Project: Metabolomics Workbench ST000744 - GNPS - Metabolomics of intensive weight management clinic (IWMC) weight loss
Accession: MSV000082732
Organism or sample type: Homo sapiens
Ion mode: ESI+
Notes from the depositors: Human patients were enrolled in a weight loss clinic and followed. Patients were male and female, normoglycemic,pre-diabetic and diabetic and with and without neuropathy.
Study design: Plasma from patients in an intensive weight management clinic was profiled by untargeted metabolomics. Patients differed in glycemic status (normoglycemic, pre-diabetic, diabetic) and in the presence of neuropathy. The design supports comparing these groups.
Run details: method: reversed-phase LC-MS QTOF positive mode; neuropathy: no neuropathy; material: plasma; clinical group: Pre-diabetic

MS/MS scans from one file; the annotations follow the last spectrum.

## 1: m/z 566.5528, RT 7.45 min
566.552/27 <C36H72NO3+ precursor>
548.541/100 <C36H70NO2+ (loss of H2O)>
530.536/5
530.518/4
518.534/4
493.394/4
264.269/19 <C18H34N+>
254.247/5 <C16H32NO+>
252.271/4
236.237/31 <C16H30N+>
224.235/2
## 2: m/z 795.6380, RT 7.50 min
795.637/100 <C44H89N2NaO6P+ precursor>
793.101/1
736.565/24 <C41H80NNaO6P+ (loss of C3H9N)>
612.570/13
184.072/1
## 3: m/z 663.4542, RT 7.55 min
663.456/100 <C42H64O4P+ precursor>
661.337/3
607.394/100 <C38H56O4P+ (loss of C4H8)>
551.331/71 <C34H48O4P+>
495.268/52 <C30H40O4P+>
439.206/21
383.143/9 <C22H24O4P+>
327.080/4
## 4: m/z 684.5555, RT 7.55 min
684.562/82 <C43H74NO5+ precursor>
667.471/100
666.472/7
649.524/23
611.407/18
610.400/9
607.399/6
555.350/8
554.359/4
551.331/5
499.281/4
498.286/12
497.286/5
495.267/6
385.272/6 <C25H37O3+>
339.289/39 <C21H39O3+>
311.242/6
293.229/6
## 5: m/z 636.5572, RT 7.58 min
636.559/63 <C39H74NO5+ precursor>
619.532/30 <C39H71O5+ (loss of NH3)>
601.522/100 <C39H69O4+ (loss of H2O + NH3)>
339.291/69 <C21H39O3+>
337.275/61 <C21H37O3+>
263.236/3

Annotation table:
1 (566.5528): C36H72NO3+; most likely C36H71NO3 as [M+H]+. No structure assigned. Class: Sphingolipids.
2 (795.6380): C44H89N2NaO6P+; most likely C44H89N2O6P as [M+Na]+. No structure assigned. Class: Sphingolipids.
3 (663.4542): [M+H]+ of Tris(2,4-di-tert-butylphenyl)phosphate (C42H63O4P); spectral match. CC(C)(C)c1ccc(OP(=O)(Oc2ccc(C(C)(C)C)cc2C(C)(C)C)Oc2ccc(C(C)(C)C)cc2C(C)(C)C)c(C(C)(C)C)c1 A positional isomer or stereoisomer could give the same spectrum. Compound class: Organic acids and derivatives > Organic phosphoric acids and derivatives.
4 (684.5555): Fragments are those of a diacylglycerol. Mass fits DG 18:1_22:6, C43H70O5, as [M+NH4]+. Chain lengths come from the fragments; sn-positions and double-bond positions are open.
5 (636.5572): [M+NH4]+ of DG 18:1_18:2, C39H70O5 (rule-based lipid annotation).
